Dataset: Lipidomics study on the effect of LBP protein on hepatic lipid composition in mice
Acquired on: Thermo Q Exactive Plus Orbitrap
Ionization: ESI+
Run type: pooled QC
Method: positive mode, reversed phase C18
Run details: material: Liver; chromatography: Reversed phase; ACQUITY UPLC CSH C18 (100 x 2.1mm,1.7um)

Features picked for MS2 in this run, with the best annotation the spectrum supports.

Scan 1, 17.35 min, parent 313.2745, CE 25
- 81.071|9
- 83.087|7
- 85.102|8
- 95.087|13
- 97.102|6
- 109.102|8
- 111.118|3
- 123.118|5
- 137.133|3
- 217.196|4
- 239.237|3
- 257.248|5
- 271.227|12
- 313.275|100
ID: The ion is C19H37O3+. May be an in-source fragment.
Annotated peaks: 313.275 C19H37O3+ precursor | 137.133 C10H17+ | 123.118 C9H15+ | 111.118 C8H15+ | 109.102 C8H13+ | 97.102 C7H13+ | 95.087 C7H11+ | 85.102 C6H13+ | 83.087 C6H11+ | 81.071 C6H9+

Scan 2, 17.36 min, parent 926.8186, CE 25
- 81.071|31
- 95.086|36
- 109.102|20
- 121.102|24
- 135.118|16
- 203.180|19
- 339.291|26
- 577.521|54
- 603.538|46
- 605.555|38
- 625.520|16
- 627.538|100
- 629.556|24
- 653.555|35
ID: Best ion formula, uncertain: C59H108NO6+.
Annotated peaks: 653.555 C43H73O4+ | 629.556 C41H73O4+ | 627.538 C41H71O4+ | 605.555 C39H73O4+ | 603.538 C39H71O4+ | 339.291 C21H39O3+ | 203.180 C15H23+ | 135.118 C10H15+ | 121.102 C9H13+ | 109.102 C8H13+ | 95.086 C7H11+ | 81.071 C6H9+

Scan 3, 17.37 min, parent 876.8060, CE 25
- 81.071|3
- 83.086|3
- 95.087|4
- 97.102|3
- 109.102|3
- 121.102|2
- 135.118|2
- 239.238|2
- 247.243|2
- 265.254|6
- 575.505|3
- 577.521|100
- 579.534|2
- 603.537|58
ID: [M+NH4]+ of TG 52:2, C55H102O6 (rule-based lipid annotation). Only the total of carbons and double bonds is known.
Annotated peaks: 95.087 C7H11+

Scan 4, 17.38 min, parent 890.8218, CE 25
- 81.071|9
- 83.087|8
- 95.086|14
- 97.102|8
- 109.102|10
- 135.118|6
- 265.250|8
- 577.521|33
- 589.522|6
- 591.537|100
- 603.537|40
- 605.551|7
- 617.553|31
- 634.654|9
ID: triacylglycerol; TG 53:2; C56H104O6; [M+NH4]+.
Annotated peaks: 634.654 C42H84NO2+ | 589.522 C38H69O4+ | 135.118 C10H15+ | 109.102 C8H13+ | 97.102 C7H13+ | 95.086 C7H11+ | 83.087 C6H11+ | 81.071 C6H9+

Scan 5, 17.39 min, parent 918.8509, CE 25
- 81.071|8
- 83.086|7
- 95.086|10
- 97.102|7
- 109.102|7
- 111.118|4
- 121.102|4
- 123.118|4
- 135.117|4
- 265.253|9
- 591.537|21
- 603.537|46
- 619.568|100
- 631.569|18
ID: triacylglycerol; TG 55:2; C58H108O6; [M+NH4]+. Only the total of carbons and double bonds is known.
Annotated peaks: 591.537 C38H71O4+ | 135.117 C10H15+ | 121.102 C9H13+ | 109.102 C8H13+ | 97.102 C7H13+ | 95.086 C7H11+ | 83.086 C6H11+ | 81.071 C6H9+

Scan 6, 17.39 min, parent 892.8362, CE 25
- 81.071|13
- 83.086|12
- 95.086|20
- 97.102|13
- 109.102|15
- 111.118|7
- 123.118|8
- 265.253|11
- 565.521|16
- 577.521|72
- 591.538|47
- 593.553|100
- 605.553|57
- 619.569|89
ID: [M+NH4]+ of TG 53:1, C56H106O6 (rule-based lipid annotation).
Annotated peaks: 591.538 C38H71O4+ | 123.118 C9H15+ | 111.118 C8H15+ | 109.102 C8H13+ | 97.102 C7H13+ | 95.086 C7H11+ | 83.086 C6H11+ | 81.071 C6H9+

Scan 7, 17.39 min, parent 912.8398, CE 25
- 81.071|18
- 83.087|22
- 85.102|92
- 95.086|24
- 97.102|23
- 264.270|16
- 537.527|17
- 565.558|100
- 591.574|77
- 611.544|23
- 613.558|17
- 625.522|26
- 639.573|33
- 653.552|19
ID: Best ion formula, uncertain: C59H110NO5+.
Annotated peaks: 613.558 C41H73O3+ | 611.544 C41H71O3+ | 591.574 C39H75O3+ | 565.558 C37H73O3+ | 537.527 C35H69O3+ | 264.270 C18H34N+ | 97.102 C7H13+ | 95.086 C7H11+ | 85.102 C6H13+ | 83.087 C6H11+ | 81.071 C6H9+

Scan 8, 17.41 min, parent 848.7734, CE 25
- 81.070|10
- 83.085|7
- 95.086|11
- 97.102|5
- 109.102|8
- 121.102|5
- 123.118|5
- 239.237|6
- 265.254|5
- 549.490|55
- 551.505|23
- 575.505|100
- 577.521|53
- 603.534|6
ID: [M+NH4]+ of TG 50:2, C53H98O6 (rule-based lipid annotation).
Annotated peaks: 265.254 C18H33O+ | 123.118 C9H15+ | 121.102 C9H13+ | 109.102 C8H13+ | 97.102 C7H13+ | 95.086 C7H11+ | 83.085 C6H11+ | 81.070 C6H9+

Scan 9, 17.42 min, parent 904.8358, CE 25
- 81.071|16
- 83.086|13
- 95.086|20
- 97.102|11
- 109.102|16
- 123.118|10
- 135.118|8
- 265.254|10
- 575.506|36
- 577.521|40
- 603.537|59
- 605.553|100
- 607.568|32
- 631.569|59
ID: Level 3: TG 54:2 | C57H106O6 | [M+NH4]+.
Annotated peaks: 631.569 C41H75O4+ | 135.118 C10H15+ | 123.118 C9H15+ | 109.102 C8H13+ | 97.102 C7H13+ | 95.086 C7H11+ | 83.086 C6H11+ | 81.071 C6H9+

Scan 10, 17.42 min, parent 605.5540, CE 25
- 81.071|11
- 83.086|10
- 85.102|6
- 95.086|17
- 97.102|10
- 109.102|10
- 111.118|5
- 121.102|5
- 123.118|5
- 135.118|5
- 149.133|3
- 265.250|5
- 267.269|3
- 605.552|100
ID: The ion is C39H73O4+. Likely class: Glycerolipids.
Annotated peaks: 605.552 C39H73O4+ precursor | 149.133 C11H17+ | 135.118 C10H15+ | 123.118 C9H15+ | 121.102 C9H13+ | 111.118 C8H15+ | 109.102 C8H13+ | 97.102 C7H13+ | 95.086 C7H11+ | 85.102 C6H13+ | 83.086 C6H11+ | 81.071 C6H9+

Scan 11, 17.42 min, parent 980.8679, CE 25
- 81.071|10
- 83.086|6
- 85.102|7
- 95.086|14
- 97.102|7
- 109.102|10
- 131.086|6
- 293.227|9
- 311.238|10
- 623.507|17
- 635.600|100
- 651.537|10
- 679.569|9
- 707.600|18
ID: Level 3: TG 60:6 | C63H110O6 | [M+NH4]+. Only the total of carbons and double bonds is known.
Annotated peaks: 679.569 C45H75O4+ | 623.507 C41H67O4+ | 131.086 C10H11+ | 109.102 C8H13+ | 97.102 C7H13+ | 95.086 C7H11+ | 85.102 C6H13+ | 83.086 C6H11+ | 81.071 C6H9+

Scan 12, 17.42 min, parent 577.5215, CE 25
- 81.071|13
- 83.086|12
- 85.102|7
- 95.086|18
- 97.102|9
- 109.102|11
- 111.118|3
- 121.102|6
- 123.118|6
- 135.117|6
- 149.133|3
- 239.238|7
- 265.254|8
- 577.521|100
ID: The ion is C37H69O4+. Likely class: Glycerolipids.
Annotated peaks: 577.521 C37H69O4+ precursor | 149.133 C11H17+ | 135.117 C10H15+ | 123.118 C9H15+ | 121.102 C9H13+ | 111.118 C8H15+ | 109.102 C8H13+ | 97.102 C7H13+ | 95.086 C7H11+ | 85.102 C6H13+ | 83.086 C6H11+ | 81.071 C6H9+

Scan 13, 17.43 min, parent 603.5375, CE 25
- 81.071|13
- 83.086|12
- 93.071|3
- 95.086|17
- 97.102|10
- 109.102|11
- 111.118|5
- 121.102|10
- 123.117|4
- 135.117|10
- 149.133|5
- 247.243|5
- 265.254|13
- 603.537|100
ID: Likely formula C39H72O5 ([M+H-H2O]+, ion C39H71O4+). Likely class: Glycerolipids.
Annotated peaks: 603.537 C39H71O4+ precursor | 149.133 C11H17+ | 135.117 C10H15+ | 123.117 C9H15+ | 121.102 C9H13+ | 111.118 C8H15+ | 109.102 C8H13+ | 97.102 C7H13+ | 95.086 C7H11+ | 93.071 C7H9+ | 83.086 C6H11+ | 81.071 C6H9+

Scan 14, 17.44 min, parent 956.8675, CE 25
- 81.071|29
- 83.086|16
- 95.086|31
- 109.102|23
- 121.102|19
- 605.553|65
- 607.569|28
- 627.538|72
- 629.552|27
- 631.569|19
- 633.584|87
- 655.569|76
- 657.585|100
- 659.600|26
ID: triacylglycerol; TG 58:4; C61H110O6; [M+NH4]+. Sum composition; the individual chains are not resolved.
Annotated peaks: 659.600 C43H79O4+ | 657.585 C43H77O4+ | 631.569 C41H75O4+ | 627.538 C41H71O4+ | 607.569 C39H75O4+ | 605.553 C39H73O4+ | 121.102 C9H13+ | 109.102 C8H13+ | 95.086 C7H11+ | 83.086 C6H11+ | 81.071 C6H9+

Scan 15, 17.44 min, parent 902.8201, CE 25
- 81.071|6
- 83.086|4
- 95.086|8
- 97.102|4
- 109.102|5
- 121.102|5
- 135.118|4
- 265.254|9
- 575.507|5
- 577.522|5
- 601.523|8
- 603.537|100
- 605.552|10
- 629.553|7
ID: [M+NH4]+ of TG 54:3, C57H104O6 (rule-based lipid annotation). Only the total of carbons and double bonds is known.
Annotated peaks: 629.553 C41H73O4+ | 603.537 C39H71O4+ | 601.523 C39H69O4+ | 577.522 C37H69O4+ | 575.507 C37H67O4+ | 135.118 C10H15+ | 121.102 C9H13+ | 109.102 C8H13+ | 95.086 C7H11+ | 83.086 C6H11+ | 81.071 C6H9+

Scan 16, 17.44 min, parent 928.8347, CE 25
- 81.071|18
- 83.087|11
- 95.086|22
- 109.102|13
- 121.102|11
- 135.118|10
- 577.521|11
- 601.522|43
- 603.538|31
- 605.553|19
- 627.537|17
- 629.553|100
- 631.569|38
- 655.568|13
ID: Lipid: TG 56:4 (C59H106O6, [M+NH4]+). Sum composition; the individual chains are not resolved.
Annotated peaks: 631.569 C41H75O4+ | 629.553 C41H73O4+ | 603.538 C39H71O4+ | 601.522 C39H69O4+ | 135.118 C10H15+ | 121.102 C9H13+ | 109.102 C8H13+ | 95.086 C7H11+ | 83.087 C6H11+ | 81.071 C6H9+

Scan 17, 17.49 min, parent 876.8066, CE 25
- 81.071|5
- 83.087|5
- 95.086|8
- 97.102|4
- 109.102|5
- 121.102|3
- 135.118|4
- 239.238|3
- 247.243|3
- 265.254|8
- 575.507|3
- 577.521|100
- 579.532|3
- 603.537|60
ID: Lipid: TG 52:2 (C55H102O6, [M+NH4]+).
Annotated peaks: 109.102 C8H13+ | 95.086 C7H11+ | 83.087 C6H11+ | 81.071 C6H9+

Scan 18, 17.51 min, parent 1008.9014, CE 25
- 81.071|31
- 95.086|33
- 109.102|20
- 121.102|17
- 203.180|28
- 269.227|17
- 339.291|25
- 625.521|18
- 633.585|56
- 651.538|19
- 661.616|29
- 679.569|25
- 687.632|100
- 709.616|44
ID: Likely formula C65H114O6 ([M+NH4]+, ion C65H118NO6+). Likely class: Glycerolipids.
Annotated peaks: 687.632 C45H83O4+ | 661.616 C43H81O4+ | 651.538 C43H71O4+ | 633.585 C41H77O4+ | 203.180 C15H23+ | 121.102 C9H13+ | 109.102 C8H13+ | 95.086 C7H11+ | 81.071 C6H9+

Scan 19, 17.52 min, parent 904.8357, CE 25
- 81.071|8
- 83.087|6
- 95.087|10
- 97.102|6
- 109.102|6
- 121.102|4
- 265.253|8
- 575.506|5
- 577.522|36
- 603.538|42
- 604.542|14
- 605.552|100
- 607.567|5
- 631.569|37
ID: [M+NH4]+ of TG 54:2, C57H106O6 (rule-based lipid annotation). Only the total of carbons and double bonds is known.
Annotated peaks: 631.569 C41H75O4+ | 603.538 C39H71O4+ | 577.522 C37H69O4+ | 575.506 C37H67O4+ | 121.102 C9H13+ | 109.102 C8H13+ | 97.102 C7H13+ | 95.087 C7H11+ | 83.087 C6H11+ | 81.071 C6H9+

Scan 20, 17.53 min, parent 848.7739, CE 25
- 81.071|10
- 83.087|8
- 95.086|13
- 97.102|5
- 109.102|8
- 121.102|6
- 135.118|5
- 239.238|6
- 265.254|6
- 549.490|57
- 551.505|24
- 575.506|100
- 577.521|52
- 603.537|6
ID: Level 3: TG 50:2 | C53H98O6 | [M+NH4]+.
Annotated peaks: 549.490 C35H65O4+ | 265.254 C18H33O+ | 135.118 C10H15+ | 121.102 C9H13+ | 109.102 C8H13+ | 97.102 C7H13+ | 95.086 C7H11+ | 83.087 C6H11+ | 81.071 C6H9+

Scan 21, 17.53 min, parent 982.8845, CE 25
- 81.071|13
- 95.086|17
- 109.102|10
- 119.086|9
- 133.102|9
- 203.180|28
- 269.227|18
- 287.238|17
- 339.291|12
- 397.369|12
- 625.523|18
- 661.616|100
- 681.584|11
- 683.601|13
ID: Lipid: TG 60:5 (C63H112O6, [M+NH4]+). Only the total of carbons and double bonds is known.
Annotated peaks: 683.601 C45H79O4+ | 661.616 C43H81O4+ | 625.523 C41H69O4+ | 397.369 C25H49O3+ | 339.291 C21H39O3+ | 287.238 C20H31O+ | 203.180 C15H23+ | 133.102 C10H13+ | 119.086 C9H11+ | 109.102 C8H13+ | 95.086 C7H11+ | 81.071 C6H9+

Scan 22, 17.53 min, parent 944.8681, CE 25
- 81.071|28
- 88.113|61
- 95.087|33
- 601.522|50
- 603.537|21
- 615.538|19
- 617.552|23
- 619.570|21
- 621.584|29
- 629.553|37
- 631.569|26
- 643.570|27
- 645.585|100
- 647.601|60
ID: The ion is C60H114NO6+. Likely class: Glycerolipids.
Annotated peaks: 647.601 C42H79O4+ | 645.585 C42H77O4+ | 643.570 C42H75O4+ | 631.569 C41H75O4+ | 629.553 C41H73O4+ | 619.570 C40H75O4+ | 615.538 C40H71O4+ | 601.522 C39H69O4+ | 95.087 C7H11+ | 81.071 C6H9+

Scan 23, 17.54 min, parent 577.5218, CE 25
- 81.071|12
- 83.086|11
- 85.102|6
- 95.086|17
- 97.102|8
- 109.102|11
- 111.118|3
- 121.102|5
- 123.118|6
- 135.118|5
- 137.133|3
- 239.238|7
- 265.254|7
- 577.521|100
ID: The ion is C37H69O4+. Likely class: Glycerolipids.
Annotated peaks: 577.521 C37H69O4+ precursor | 265.254 C18H33O+ | 137.133 C10H17+ | 135.118 C10H15+ | 123.118 C9H15+ | 121.102 C9H13+ | 111.118 C8H15+ | 109.102 C8H13+ | 97.102 C7H13+ | 95.086 C7H11+ | 85.102 C6H13+ | 83.086 C6H11+ | 81.071 C6H9+

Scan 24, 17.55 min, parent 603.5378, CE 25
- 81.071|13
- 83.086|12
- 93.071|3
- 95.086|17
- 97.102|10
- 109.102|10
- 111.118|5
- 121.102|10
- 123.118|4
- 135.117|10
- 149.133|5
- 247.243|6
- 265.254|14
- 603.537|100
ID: Likely formula C39H72O5 ([M+H-H2O]+, ion C39H71O4+). Likely class: Glycerolipids.
Annotated peaks: 603.537 C39H71O4+ precursor | 149.133 C11H17+ | 135.117 C10H15+ | 123.118 C9H15+ | 121.102 C9H13+ | 111.118 C8H15+ | 109.102 C8H13+ | 97.102 C7H13+ | 95.086 C7H11+ | 93.071 C7H9+ | 83.086 C6H11+ | 81.071 C6H9+

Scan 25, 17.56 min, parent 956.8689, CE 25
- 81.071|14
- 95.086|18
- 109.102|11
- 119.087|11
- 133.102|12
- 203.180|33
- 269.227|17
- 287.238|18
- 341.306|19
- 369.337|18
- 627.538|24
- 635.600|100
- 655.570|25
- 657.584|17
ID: [M+NH4]+ of TG 58:4, C61H110O6 (rule-based lipid annotation). Sum composition; the individual chains are not resolved.
Annotated peaks: 655.570 C43H75O4+ | 635.600 C41H79O4+ | 627.538 C41H71O4+ | 203.180 C15H23+ | 133.102 C10H13+ | 119.087 C9H11+ | 109.102 C8H13+ | 95.086 C7H11+ | 81.071 C6H9+

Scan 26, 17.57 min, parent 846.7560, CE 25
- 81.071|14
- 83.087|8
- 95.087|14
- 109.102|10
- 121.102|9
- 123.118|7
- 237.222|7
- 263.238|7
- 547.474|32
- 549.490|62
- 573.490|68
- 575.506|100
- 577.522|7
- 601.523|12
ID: triacylglycerol; TG 50:3; C53H96O6; [M+NH4]+.
Annotated peaks: 601.523 C39H69O4+ | 577.522 C37H69O4+ | 573.490 C37H65O4+ | 123.118 C9H15+ | 121.102 C9H13+ | 109.102 C8H13+ | 95.087 C7H11+ | 83.087 C6H11+ | 81.071 C6H9+

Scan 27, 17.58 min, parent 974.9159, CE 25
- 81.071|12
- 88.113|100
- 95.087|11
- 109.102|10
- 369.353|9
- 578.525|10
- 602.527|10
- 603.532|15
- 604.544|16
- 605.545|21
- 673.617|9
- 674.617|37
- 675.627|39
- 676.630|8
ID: The ion is C62H120NO6+. Likely class: Glycerolipids.
Annotated peaks: 673.617 C44H81O4+ | 605.545 C38H71NO4+• | 369.353 C27H45+ | 109.102 C8H13+ | 95.087 C7H11+ | 81.071 C6H9+

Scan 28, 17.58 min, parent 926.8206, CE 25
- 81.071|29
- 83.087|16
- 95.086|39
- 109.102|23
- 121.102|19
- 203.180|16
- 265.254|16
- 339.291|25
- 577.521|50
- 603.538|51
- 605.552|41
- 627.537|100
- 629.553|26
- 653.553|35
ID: Best ion formula, uncertain: C59H108NO6+.
Annotated peaks: 627.537 C41H71O4+ | 603.538 C39H71O4+ | 265.254 C18H33O+ | 203.180 C15H23+ | 121.102 C9H13+ | 109.102 C8H13+ | 95.086 C7H11+ | 83.087 C6H11+ | 81.071 C6H9+

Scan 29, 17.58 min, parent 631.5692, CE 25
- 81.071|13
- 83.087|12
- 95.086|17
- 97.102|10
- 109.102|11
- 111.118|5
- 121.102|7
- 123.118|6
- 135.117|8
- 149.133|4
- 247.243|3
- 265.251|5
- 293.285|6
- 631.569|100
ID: The ion is C41H75O4+. Likely class: Glycerolipids.
Annotated peaks: 631.569 C41H75O4+ precursor | 149.133 C11H17+ | 135.117 C10H15+ | 123.118 C9H15+ | 121.102 C9H13+ | 111.118 C8H15+ | 109.102 C8H13+ | 97.102 C7H13+ | 95.086 C7H11+ | 83.087 C6H11+ | 81.071 C6H9+

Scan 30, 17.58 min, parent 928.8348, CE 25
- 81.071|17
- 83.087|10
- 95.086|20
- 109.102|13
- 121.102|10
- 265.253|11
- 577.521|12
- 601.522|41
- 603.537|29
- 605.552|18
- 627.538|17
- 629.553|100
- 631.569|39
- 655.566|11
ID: Likely formula C59H106O6 ([M+NH4]+, ion C59H110NO6+). Likely class: Glycerolipids.
Annotated peaks: 631.569 C41H75O4+ | 629.553 C41H73O4+ | 627.538 C41H71O4+ | 603.537 C39H71O4+ | 601.522 C39H69O4+ | 121.102 C9H13+ | 109.102 C8H13+ | 95.086 C7H11+ | 83.087 C6H11+ | 81.071 C6H9+
